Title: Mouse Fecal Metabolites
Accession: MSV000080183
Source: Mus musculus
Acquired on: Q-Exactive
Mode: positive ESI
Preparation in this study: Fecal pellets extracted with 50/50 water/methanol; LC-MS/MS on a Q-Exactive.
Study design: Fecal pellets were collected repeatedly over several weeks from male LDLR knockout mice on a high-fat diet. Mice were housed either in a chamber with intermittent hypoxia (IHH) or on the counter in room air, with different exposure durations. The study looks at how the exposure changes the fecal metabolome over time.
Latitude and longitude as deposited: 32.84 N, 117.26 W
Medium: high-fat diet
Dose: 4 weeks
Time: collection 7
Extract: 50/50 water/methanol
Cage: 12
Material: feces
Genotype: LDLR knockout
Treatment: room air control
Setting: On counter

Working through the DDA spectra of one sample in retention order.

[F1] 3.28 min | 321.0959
123.0442=100 C7H7O2+|124.0476=8|135.0443=13 C8H7O2+|141.0549=44 C7H9O3+|163.0390=25 C9H7O3+
165.0550=5 C9H9O3+|167.0341=27 C8H7O4+|181.0497=31 C9H9O4+|185.0447=12 C8H9O5+|303.0856=11 C16H15O6+ loss of H2O
Identity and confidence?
Ion C16H17O7+, likely [M+H]+ of C16H16O7; structure open.
Structure candidates for C16H16O7 [M+H]+, most likely first: 0.12 COc1cc(O)c(C(=O)C(O)Cc2ccc(O)c(O)c2)c(O)c1 (in silico); 0.88 none of these

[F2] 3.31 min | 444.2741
82.0653=6 C5H8N+|86.0965=4 C5H12N+|95.0855=3 C7H11+|128.0708=10 C6H10NO2+|183.1171=4 C14H15+
210.1404=5 C16H18+•|311.2000=8 C21H27O2+|426.2644=7 C26H36NO4+ loss of H2O|427.2788=4|444.2747=100 C26H38NO5+ precursor
Which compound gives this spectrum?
Level 4: C26H38NO5+.

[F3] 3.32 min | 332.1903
81.0701=75 C6H9+|95.0856=82 C7H11+|109.1013=67 C8H13+|126.0221=56|173.1328=80 C13H17+
193.0500=55|219.1381=99 C14H19O2+|237.1482=72 C14H21O3+ loss of C2H9NOS|255.1586=100 C14H23O4+ loss of C2H7NS|257.1647=54
What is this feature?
The ion is C16H30NO4S+.

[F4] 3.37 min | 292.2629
58.0656=13 C3H8N+|91.0543=46 C7H7+|92.0586=4|95.0857=4 C7H11+|151.1120=5 C10H15O+
200.2013=24 C12H26NO+ loss of C7H8|223.1171=4|232.1219=4|269.1227=4|292.2629=100 C19H34NO+ precursor
What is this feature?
Ion C19H34NO+, likely [M]+ of C19H34NO; structure open. Likely class: Benzene and substituted derivatives.
Structure candidates for C19H34NO [M]+, most likely first: 0.22 C[N+](C)(CCCCCCCCCCO)Cc1ccccc1 (in silico); 0.78 none of these

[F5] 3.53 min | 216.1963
55.0548=26 C4H7+|69.0702=37 C5H9+|81.0700=37 C6H9+|83.0857=51 C6H11+|97.0651=25 C6H9O+
97.1013=45 C7H13+|107.0856=36 C8H11+|121.1013=25 C9H13+ loss of C3H13NO2|163.1482=100 C12H19+ loss of 2 H2O + NH3|181.1588=50 C12H21O+ loss of H2O + NH3
What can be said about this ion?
The ion is C12H26NO2+.

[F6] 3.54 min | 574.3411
86.0965=6 C5H12N+|95.0855=5 C7H11+|126.0221=100 C2H8NO3S+|159.1169=9 C12H15+|161.1348=5
335.2361=14|353.2479=11|478.2626=12 C26H40NO5S+ loss of C3H12O3|520.3089=10 C29H46NO5S+ loss of 3 H2O|538.3201=10 C29H48NO6S+ loss of 2 H2O
What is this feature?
Ion C29H52NO8S+, likely [M+H]+ of C29H51NO8S; structure open. Likely class: Steroids and steroid derivatives.

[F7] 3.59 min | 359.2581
81.0700=27 C6H9+|95.0856=25 C7H11+|107.0857=24 C8H11+|109.1013=26 C8H13+|121.1013=29 C9H13+
159.1169=48 C12H15+|161.1325=31 C12H17+|341.2478=100 C23H33O2+ loss of H2O|342.2519=33|359.2584=29 C23H35O3+ precursor
Annotation?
The ion is C23H35O3+. Likely class: Steroids and steroid derivatives.
Structure candidates, most likely first: 0.44 Norhyocholic acid, CC(CC(=O)O)C1CCC2C3C(O)C(O)C4CC(O)CCC4(C)C3CCC12C as [M+H-2H2O]+; 0.06 CC12CCC(O)CC1=CCC1C2CCC2(C)C(C3COC(=O)C3)CCC12 as [M+H]+; 0.50 none of these

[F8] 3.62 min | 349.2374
81.0701=53 C6H9+|126.0222=67|135.1172=32 C10H15+|147.1170=38 C11H15+|149.1327=42 C11H17+
161.1325=56 C12H17+|175.1486=30 C13H19+|285.1231=39|313.2156=83 C21H29O2+ loss of 2 H2O|331.2264=100 C21H31O3+ loss of H2O
What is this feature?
The ion is C21H33O4+.
Structure candidates for C21H32O4 [M+H]+, most likely first: 0.37 Alfadolone, CC12CC(=O)C3C(CCC4CC(O)CCC43C)C1CCC2C(=O)CO; 0.10 CC(=O)C1(O)CCC2C3CCC4CC(O)CCC4(C)C3C(=O)CC21C; 0.53 none of these
